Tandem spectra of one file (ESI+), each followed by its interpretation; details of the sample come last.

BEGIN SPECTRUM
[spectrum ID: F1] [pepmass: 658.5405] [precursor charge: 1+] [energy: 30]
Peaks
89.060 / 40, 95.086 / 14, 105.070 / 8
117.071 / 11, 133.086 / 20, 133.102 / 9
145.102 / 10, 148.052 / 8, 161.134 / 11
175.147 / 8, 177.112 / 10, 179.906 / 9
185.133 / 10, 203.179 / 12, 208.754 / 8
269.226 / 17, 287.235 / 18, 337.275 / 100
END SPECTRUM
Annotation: Ion formula C41H72NO5+; adduct and structure open. Class: Glycerolipids. Elutes at 850 s.
Fragment ions: 337.275 = C24H35N+•; 269.226 = C20H29+; 203.179 = C15H23+; 185.133 = C14H17+; 175.147 = C13H19+; 117.071 = C9H9+; 105.070 = C8H9+; 95.086 = C7H11+

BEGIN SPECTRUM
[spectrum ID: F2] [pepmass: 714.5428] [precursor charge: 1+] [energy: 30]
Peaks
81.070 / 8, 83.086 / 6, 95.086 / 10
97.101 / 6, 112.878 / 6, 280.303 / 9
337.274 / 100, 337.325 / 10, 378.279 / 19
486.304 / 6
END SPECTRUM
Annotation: Likely formula C40H76NO7P ([M+H]+, ion C40H77NO7P+). Class: Glycerophospholipids. Elutes at 850 s.
Fragment ions: 378.279 = C26H36NO+; 337.274 = C21H37O3+; 97.101 = C7H13+; 95.086 = C7H11+; 83.086 = C6H11+; 81.070 = C6H9+

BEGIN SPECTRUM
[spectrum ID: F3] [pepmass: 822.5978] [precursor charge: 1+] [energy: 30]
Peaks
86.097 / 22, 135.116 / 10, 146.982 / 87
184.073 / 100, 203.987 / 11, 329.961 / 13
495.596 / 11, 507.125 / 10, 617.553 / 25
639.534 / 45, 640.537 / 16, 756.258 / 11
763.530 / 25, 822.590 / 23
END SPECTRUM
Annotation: Ion formula C45H86NNaO8P+; adduct and structure open. Class: Glycerophospholipids. This ion alone may not settle the call. Elutes at 851 s.
Fragment ions: 822.590 = C45H86NNaO8P+ (precursor); 639.534 = C42H71O4+; 617.553 = C43H71NO+•; 146.982 = C2H5NaO4P+; 135.116 = C10H15+; 86.097 = C5H12N+

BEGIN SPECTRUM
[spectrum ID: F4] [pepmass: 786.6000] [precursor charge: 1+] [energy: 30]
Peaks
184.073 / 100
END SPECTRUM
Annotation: Ion formula C44H85NO8P+; adduct and structure open. Class: Glycerophospholipids. Elutes at 851 s.
Fragment ions: 184.073 = C5H15NO4P+

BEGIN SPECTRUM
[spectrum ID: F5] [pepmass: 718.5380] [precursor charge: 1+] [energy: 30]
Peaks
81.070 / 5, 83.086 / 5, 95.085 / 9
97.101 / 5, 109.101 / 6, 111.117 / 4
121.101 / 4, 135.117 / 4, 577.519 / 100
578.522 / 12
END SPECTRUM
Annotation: Level 3: PE 34:1 | C39H76NO8P | [M+H]+. Only the total of carbons and double bonds is known. Elutes at 851 s.
Fragment ions: 577.519 = C37H69O4+; 135.117 = C10H15+; 121.101 = C9H13+; 111.117 = C8H15+; 109.101 = C8H13+; 97.101 = C7H13+; 95.085 = C7H11+; 83.086 = C6H11+; 81.070 = C6H9+

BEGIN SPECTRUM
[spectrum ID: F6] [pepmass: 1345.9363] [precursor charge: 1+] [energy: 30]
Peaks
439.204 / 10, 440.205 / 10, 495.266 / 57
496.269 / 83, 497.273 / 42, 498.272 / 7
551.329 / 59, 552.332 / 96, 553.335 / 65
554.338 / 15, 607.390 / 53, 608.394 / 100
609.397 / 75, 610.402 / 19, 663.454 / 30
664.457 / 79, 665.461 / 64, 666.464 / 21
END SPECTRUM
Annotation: Unassigned. Elutes at 851 s.

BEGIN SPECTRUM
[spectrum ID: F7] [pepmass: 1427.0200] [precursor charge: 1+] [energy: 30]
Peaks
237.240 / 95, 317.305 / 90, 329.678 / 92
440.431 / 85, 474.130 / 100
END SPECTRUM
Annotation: Unknown. Elutes at 851 s.

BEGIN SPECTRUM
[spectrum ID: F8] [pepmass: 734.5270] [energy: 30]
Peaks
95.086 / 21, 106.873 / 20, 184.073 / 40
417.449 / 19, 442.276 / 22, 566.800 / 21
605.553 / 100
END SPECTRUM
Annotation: Not annotated. Elutes at 851 s.

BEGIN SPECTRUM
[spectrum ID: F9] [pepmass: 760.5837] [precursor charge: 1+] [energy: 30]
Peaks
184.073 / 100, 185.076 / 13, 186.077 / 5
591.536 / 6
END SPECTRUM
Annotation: Likely formula C42H82NO8P ([M+H]+, ion C42H83NO8P+). Class: Glycerophospholipids. Elutes at 852 s.
Fragment ions: 184.073 = C5H15NO4P+

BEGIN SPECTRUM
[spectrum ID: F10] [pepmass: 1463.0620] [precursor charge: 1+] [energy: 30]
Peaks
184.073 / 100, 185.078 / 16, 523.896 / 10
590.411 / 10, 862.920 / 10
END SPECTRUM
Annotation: Unassigned. Elutes at 852 s.

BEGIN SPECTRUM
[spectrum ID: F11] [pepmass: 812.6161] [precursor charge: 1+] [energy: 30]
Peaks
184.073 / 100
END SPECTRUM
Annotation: [M+H]+ of PC 38:3, C46H86NO8P. Elutes at 852 s.
Fragment ions: 184.073 = C5H15NO4P+

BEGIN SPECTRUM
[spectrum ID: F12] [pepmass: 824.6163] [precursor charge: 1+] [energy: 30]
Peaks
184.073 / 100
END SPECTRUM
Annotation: Likely formula C47H86NO8P ([M+H]+, ion C47H87NO8P+). Class: Glycerophospholipids. Elutes at 853 s.
Fragment ions: 184.073 = C5H15NO4P+

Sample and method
Organism or sample type: Caenorhabditis elegans
Instrument: Thermo Orbitrap ID-X Tribrid
Study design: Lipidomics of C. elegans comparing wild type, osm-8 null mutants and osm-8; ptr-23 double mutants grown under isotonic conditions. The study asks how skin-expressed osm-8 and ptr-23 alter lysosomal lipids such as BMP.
Sample: genotype: wild type; method: positive mode lipidomics, C18; medium: NGM plates with OP50, 51 mM NaCl; material: whole worms (day 1 adults); time: day 1 adult
Project: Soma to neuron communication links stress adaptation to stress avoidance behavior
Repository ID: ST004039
